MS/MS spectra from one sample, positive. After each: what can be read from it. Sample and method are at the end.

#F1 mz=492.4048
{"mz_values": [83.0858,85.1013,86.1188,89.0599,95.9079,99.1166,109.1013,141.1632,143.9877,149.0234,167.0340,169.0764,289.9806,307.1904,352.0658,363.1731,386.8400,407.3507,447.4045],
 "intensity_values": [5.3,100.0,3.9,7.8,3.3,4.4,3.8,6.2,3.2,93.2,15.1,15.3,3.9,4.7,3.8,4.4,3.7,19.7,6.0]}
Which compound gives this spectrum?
Likely formula C30H50O4 ([M+NH4]+, ion C30H54NO4+). Class: Benzene and substituted derivatives. Elutes at 6.4 min.
Ranked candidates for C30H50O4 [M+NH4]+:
  Diundecyl phthalate, CCCCCCCCCCCOC(=O)c1ccccc1C(=O)OCCCCCCCCCCC: 0.04
  bis(9-methyldecyl) benzene-1,4-dicarboxylate, CC(C)CCCCCCCCOC(=O)c1ccc(C(=O)OCCCCCCCCC(C)C)cc1: 0.03
  CCCCCCCCCCCCOC(=O)c1ccc(C(=O)OCCCCCCCCCC)cc1 (in silico): 0.03
  other: 0.90
Peak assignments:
  83.0858 C6H11+
  85.1013 C6H13+
  99.1166 C7H15+
  141.1632 C10H21+
  149.0234 C8H5O3+
  167.0340 C8H7O4+
  307.1904 C18H27O4+
  407.3507 C26H47O3+

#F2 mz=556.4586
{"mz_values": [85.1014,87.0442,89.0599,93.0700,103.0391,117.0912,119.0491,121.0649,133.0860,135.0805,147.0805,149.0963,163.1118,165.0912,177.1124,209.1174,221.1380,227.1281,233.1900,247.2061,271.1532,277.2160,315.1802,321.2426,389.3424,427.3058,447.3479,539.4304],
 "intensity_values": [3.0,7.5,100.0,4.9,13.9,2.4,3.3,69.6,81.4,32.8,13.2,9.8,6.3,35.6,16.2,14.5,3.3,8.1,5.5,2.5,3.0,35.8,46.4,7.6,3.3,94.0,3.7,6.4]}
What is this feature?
Likely formula C32H58O6 ([M+NH4]+, ion C32H62NO6+). Elutes at 6.1 min.
Ranked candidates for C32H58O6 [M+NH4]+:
  CC(C)(C)CC(C)(C)c1ccc(OCCOCCOCCOCCOCCO)c(C(C)(C)CC(C)(C)C)c1 (in silico): 0.06
  CCCCCCCCOCCOCCOCCOCCOCCOc1ccc(C(C)(C)CC(C)(C)C)cc1 (in silico): 0.05
  other: 0.89
Peak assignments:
  87.0442 C4H7O2+
  93.0700 C7H9+
  103.0391 C4H7O3+
  121.0649 C8H9O+
  135.0805 C9H11O+
  147.0805 C10H11O+
  149.0963 C10H13O+
  163.1118 C11H15O+
  165.0912 C10H13O2+
  209.1174 C12H17O3+
  227.1281 C12H19O4+
  233.1900 C16H25O+
  277.2160 C18H29O2+
  315.1802 C16H27O6+
  427.3058 C24H43O6+
  539.4304 C32H59O6+

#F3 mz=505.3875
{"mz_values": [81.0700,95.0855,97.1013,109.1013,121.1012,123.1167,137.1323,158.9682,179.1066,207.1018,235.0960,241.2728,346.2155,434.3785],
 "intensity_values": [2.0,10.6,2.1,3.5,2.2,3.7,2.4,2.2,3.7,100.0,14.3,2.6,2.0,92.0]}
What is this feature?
Unknown. Elutes at 6.8 min.

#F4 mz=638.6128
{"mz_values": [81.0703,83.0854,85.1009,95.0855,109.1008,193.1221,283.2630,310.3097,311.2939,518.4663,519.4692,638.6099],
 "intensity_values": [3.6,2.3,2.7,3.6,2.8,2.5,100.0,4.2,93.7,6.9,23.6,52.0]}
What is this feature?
The ion is C40H80NO4+. Elutes at 6.6 min.
Peak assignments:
  283.2630 C18H35O2+
  310.3097 C20H40NO+
  311.2939 C20H39O2+
  638.6099 precursor

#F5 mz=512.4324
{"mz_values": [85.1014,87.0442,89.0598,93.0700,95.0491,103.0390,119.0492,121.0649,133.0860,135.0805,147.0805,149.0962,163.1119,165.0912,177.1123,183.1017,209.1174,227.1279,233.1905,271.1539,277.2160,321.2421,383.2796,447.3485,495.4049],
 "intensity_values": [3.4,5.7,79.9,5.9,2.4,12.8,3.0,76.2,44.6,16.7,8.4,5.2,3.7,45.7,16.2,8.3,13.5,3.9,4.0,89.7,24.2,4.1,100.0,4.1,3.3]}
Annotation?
Likely formula C30H54O5 ([M+NH4]+, ion C30H58NO5+). Elutes at 6.1 min.
Peak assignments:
  87.0442 C4H7O2+
  93.0700 C7H9+
  103.0390 C4H7O3+
  121.0649 C8H9O+
  135.0805 C9H11O+
  147.0805 C10H11O+
  149.0962 C10H13O+
  165.0912 C10H13O2+
  183.1017 C10H15O3+
  209.1174 C12H17O3+
  233.1905 C16H25O+
  271.1539 C14H23O5+
  277.2160 C18H29O2+
  383.2796 C22H39O5+

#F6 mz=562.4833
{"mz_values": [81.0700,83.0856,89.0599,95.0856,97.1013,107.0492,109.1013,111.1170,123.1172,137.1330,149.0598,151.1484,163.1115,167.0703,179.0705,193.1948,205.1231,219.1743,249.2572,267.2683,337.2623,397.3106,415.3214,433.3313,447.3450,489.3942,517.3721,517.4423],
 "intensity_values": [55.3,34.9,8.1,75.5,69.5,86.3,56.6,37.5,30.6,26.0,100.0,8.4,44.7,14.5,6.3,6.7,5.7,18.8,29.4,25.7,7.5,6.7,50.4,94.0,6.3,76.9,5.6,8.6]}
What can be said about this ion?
Likely formula C35H60O4 ([M+NH4]+, ion C35H64NO4+). Elutes at 6.8 min.
Peak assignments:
  81.0700 C6H9+
  83.0856 C6H11+
  95.0856 C7H11+
  97.1013 C7H13+
  107.0492 C7H7O+
  109.1013 C8H13+
  111.1170 C8H15+
  123.1172 C9H15+
  137.1330 C10H17+
  149.0598 C9H9O2+
  151.1484 C11H19+
  163.1115 C11H15O+
  167.0703 C9H11O3+
  179.0705 C10H11O3+
  193.1948 C14H25+
  205.1231 C13H17O2+
  219.1743 C15H23O+
  249.2572 C18H33+
  267.2683 C18H35O+
  433.3313 C27H45O4+
  489.3942 C31H53O4+

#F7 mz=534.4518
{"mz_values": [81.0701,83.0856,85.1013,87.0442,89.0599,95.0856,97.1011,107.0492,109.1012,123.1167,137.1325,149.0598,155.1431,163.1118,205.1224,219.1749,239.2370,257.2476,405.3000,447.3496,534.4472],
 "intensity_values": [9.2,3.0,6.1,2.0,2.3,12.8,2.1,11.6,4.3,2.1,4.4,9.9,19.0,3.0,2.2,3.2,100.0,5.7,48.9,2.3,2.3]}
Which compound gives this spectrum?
Precursor ion composition C33H60NO4+; no structure assigned. Elutes at 6.1 min.
Peak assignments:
  81.0701 C6H9+
  85.1013 C6H13+
  95.0856 C7H11+
  107.0492 C7H7O+
  109.1012 C8H13+
  137.1325 C10H17+
  149.0598 C9H9O2+
  155.1431 C10H19O+
  239.2370 C16H31O+
  257.2476 C16H33O2+
  405.3000 C25H41O4+
  534.4472 precursor

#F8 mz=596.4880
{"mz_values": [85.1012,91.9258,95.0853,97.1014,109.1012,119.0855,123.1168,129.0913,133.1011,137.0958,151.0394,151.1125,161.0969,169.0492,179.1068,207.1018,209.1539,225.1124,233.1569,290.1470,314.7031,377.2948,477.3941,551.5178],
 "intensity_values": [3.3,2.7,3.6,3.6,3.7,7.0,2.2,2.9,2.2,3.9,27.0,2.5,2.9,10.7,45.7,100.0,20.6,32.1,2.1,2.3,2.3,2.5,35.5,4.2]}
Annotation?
Likely formula C35H62O6 ([M+NH4]+, ion C35H66NO6+). Elutes at 6.6 min.
Peak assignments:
  119.0855 C9H11+
  151.0394 C8H7O3+
  169.0492 C8H9O4+
  179.1068 C11H15O2+
  207.1018 C12H15O3+
  209.1539 C13H21O2+
  225.1124 C12H17O4+
  477.3941 C30H53O4+

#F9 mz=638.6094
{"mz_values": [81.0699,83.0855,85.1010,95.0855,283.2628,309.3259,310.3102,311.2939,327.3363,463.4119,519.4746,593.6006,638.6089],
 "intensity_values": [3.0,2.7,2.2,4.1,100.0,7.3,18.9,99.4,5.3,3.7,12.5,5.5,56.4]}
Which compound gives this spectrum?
The ion is C40H80NO4+. Elutes at 6.9 min.
Peak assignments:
  95.0855 C7H11+
  283.2628 C18H35O2+
  310.3102 C20H40NO+
  311.2939 C20H39O2+
  638.6089 precursor

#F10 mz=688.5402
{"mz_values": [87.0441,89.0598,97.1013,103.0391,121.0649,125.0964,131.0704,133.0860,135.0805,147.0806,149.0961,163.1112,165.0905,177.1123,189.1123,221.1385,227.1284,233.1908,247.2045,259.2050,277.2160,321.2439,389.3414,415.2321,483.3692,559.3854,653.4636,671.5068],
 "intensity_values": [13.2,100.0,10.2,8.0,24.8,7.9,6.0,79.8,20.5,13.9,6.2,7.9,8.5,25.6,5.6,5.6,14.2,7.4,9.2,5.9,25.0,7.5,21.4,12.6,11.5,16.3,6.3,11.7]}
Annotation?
Likely formula C38H70O9 ([M+NH4]+, ion C38H74NO9+). Elutes at 6.1 min.
Ranked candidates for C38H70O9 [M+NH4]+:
  CCCCCCCCOCCOCCOCCOCCOCCOCCOCCOCCOc1ccc(CCCCCCCC)cc1: 0.07
  CC(C)(C)CC(C)(C)c1ccc(OCCOCCOCCOCCOCCOCCOCCOCCO)c(C(C)(C)CC(C)(C)C)c1 (in silico): 0.05
  other: 0.88
Peak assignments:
  87.0441 C4H7O2+
  97.1013 C7H13+
  103.0391 C4H7O3+
  121.0649 C8H9O+
  125.0964 C8H13O+
  131.0704 C6H11O3+
  135.0805 C9H11O+
  147.0806 C10H11O+
  149.0961 C10H13O+
  163.1112 C11H15O+
  165.0905 C10H13O2+
  189.1123 C9H17O4+
  227.1284 C12H19O4+
  233.1908 C16H25O+
  259.2050 C18H27O+
  277.2160 C18H29O2+
  321.2439 C20H33O3+
  483.3692 C28H51O6+
  559.3854 C30H55O9+
  671.5068 C38H71O9+

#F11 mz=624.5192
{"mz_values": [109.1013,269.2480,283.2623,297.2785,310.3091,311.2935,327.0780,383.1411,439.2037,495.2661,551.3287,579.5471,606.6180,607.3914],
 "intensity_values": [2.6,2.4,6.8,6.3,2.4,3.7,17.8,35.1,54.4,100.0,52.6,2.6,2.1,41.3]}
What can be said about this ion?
Unassigned. Elutes at 6.8 min.

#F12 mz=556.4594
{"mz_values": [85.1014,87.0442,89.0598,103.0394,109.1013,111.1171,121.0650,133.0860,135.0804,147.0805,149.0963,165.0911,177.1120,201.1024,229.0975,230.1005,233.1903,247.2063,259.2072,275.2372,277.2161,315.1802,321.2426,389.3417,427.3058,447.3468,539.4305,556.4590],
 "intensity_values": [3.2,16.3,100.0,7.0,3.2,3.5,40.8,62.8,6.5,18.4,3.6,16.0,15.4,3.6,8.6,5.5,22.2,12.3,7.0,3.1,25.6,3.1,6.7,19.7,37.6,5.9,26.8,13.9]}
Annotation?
Likely formula C32H58O6 ([M+NH4]+, ion C32H62NO6+). Elutes at 6.1 min.
Ranked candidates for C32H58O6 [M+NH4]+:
  CC(C)(C)CC(C)(C)c1ccc(OCCOCCOCCOCCOCCO)c(C(C)(C)CC(C)(C)C)c1 (in silico): 0.06
  CCCCCCCCOCCOCCOCCOCCOCCOc1ccc(C(C)(C)CC(C)(C)C)cc1 (in silico): 0.05
  other: 0.89
Peak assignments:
  87.0442 C4H7O2+
  103.0394 C4H7O3+
  121.0650 C8H9O+
  135.0804 C9H11O+
  147.0805 C10H11O+
  165.0911 C10H13O2+
  233.1903 C16H25O+
  247.2063 C17H27O+
  259.2072 C18H27O+
  277.2161 C18H29O2+
  427.3058 C24H43O6+
  539.4305 C32H59O6+
  556.4590 precursor

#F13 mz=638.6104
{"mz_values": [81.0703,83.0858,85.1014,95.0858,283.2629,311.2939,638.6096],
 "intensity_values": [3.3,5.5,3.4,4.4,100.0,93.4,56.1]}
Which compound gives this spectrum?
The ion is C40H80NO4+. Elutes at 6.3 min.
Peak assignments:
  83.0858 C6H11+
  95.0858 C7H11+
  283.2629 C18H35O2+
  311.2939 C20H39O2+
  638.6096 precursor

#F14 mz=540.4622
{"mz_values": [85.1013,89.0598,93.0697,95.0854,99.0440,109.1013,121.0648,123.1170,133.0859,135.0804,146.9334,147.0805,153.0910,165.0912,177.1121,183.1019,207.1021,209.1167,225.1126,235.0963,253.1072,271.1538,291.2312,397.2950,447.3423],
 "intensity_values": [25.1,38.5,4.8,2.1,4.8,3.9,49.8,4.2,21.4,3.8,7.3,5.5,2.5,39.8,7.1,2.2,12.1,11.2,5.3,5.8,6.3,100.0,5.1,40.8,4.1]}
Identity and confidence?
Likely formula C32H58O5 ([M+NH4]+, ion C32H62NO5+). Elutes at 6.3 min.
Peak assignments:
  85.1013 C6H13+
  93.0697 C7H9+
  99.0440 C5H7O2+
  121.0648 C8H9O+
  123.1170 C9H15+
  147.0805 C10H11O+
  165.0912 C10H13O2+
  207.1021 C12H15O3+
  209.1167 C12H17O3+
  225.1126 C12H17O4+
  271.1538 C14H23O5+
  291.2312 C19H31O2+
  397.2950 C23H41O5+

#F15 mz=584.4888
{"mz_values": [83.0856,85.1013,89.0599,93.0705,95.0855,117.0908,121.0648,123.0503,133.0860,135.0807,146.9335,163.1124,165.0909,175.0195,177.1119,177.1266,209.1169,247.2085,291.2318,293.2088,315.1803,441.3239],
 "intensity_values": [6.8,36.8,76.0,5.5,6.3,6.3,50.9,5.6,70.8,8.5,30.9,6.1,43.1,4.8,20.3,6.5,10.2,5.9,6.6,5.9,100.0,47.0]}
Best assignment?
Likely formula C34H62O6 ([M+NH4]+, ion C34H66NO6+). Elutes at 6.3 min.
Peak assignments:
  83.0856 C6H11+
  85.1013 C6H13+
  93.0705 C7H9+
  95.0855 C7H11+
  117.0908 C6H13O2+
  121.0648 C8H9O+
  135.0807 C9H11O+
  163.1124 C11H15O+
  165.0909 C10H13O2+
  177.1266 C12H17O+
  209.1169 C12H17O3+
  291.2318 C19H31O2+
  315.1803 C16H27O6+

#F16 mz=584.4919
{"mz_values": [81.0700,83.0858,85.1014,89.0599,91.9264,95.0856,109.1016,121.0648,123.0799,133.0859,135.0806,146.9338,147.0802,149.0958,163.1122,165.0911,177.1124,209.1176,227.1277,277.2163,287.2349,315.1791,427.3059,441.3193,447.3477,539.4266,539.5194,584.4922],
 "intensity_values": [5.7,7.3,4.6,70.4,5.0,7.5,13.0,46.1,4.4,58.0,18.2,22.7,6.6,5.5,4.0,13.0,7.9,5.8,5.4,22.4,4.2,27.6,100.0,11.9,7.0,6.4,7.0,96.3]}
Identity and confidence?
Likely formula C34H62O6 ([M+NH4]+, ion C34H66NO6+). Elutes at 6.1 min.
Peak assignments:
  81.0700 C6H9+
  83.0858 C6H11+
  85.1014 C6H13+
  95.0856 C7H11+
  109.1016 C8H13+
  121.0648 C8H9O+
  123.0799 C8H11O+
  135.0806 C9H11O+
  147.0802 C10H11O+
  149.0958 C10H13O+
  165.0911 C10H13O2+
  209.1176 C12H17O3+
  227.1277 C12H19O4+
  277.2163 C18H29O2+
  315.1791 C16H27O6+
  427.3059 C24H43O6+
  441.3193 C25H45O6+
  584.4922 precursor

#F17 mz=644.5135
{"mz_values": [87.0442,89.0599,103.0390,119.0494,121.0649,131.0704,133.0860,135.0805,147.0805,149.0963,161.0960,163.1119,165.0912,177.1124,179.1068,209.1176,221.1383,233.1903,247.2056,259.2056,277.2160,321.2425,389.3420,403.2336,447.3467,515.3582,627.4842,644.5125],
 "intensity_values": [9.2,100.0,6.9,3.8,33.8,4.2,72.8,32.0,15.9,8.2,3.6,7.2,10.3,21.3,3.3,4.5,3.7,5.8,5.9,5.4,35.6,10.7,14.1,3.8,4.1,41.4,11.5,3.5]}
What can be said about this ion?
Likely formula C36H66O8 ([M+NH4]+, ion C36H70NO8+). Elutes at 6.1 min.
Ranked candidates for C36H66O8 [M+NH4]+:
  CC(C)(C)CC(C)(C)c1ccc(OCCOCCOCCOCCOCCOCCOCCO)c(C(C)(C)CC(C)(C)C)c1 (in silico): 0.08
  CCCCCCCCOCCOCCOCCOCCOCCOCCOCCOc1ccc(CCCCCCCC)cc1: 0.04
  CCCCCCCCOCCOCCOCCOCCOCCOCCOCCOc1ccc(C(C)(C)CC(C)(C)C)cc1 (in silico): 0.03
  other: 0.85
Peak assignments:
  87.0442 C4H7O2+
  103.0390 C4H7O3+
  121.0649 C8H9O+
  131.0704 C6H11O3+
  135.0805 C9H11O+
  147.0805 C10H11O+
  149.0963 C10H13O+
  163.1119 C11H15O+
  165.0912 C10H13O2+
  209.1176 C12H17O3+
  233.1903 C16H25O+
  247.2056 C17H27O+
  259.2056 C18H27O+
  277.2160 C18H29O2+
  321.2425 C20H33O3+
  515.3582 C28H51O8+
  627.4842 C36H67O8+
  644.5125 precursor

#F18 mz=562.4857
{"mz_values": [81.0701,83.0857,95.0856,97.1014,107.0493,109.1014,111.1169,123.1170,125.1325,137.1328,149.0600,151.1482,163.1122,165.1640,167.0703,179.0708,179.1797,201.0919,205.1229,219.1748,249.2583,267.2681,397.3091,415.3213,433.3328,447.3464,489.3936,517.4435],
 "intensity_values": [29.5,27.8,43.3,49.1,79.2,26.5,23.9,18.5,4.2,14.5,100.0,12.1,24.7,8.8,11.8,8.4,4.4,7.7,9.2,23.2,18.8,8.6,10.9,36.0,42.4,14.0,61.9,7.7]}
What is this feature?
Likely formula C35H60O4 ([M+NH4]+, ion C35H64NO4+). Elutes at 6.7 min.
Peak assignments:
  81.0701 C6H9+
  83.0857 C6H11+
  95.0856 C7H11+
  97.1014 C7H13+
  107.0493 C7H7O+
  109.1014 C8H13+
  111.1169 C8H15+
  123.1170 C9H15+
  125.1325 C9H17+
  137.1328 C10H17+
  149.0600 C9H9O2+
  151.1482 C11H19+
  163.1122 C11H15O+
  165.1640 C12H21+
  167.0703 C9H11O3+
  179.0708 C10H11O3+
  179.1797 C13H23+
  201.0919 C13H13O2+
  205.1229 C13H17O2+
  219.1748 C15H23O+
  249.2583 C18H33+
  267.2681 C18H35O+
  433.3328 C27H45O4+
  447.3464 C28H47O4+
  489.3936 C31H53O4+

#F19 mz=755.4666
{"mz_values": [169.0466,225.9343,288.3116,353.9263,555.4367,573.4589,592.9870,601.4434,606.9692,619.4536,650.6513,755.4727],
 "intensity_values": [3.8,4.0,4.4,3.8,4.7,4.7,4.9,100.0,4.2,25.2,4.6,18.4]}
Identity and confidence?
No confident match or formula. Elutes at 6.9 min.

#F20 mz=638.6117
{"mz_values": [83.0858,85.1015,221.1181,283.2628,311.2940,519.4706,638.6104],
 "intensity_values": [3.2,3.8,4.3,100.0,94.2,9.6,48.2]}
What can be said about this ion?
The ion is C40H80NO4+. Elutes at 6.5 min.
Peak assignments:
  283.2628 C18H35O2+
  311.2940 C20H39O2+
  638.6104 precursor

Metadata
Organism: Amycolatopsis
Instrument: Q-Exactive
Preparation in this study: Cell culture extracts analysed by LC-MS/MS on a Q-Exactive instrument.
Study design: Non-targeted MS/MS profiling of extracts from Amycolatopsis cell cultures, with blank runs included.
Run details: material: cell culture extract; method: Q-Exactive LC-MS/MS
Dataset: Amycolatopsis Extracts
Tags: Amycolatopsis, LC-MS/MS, extracts
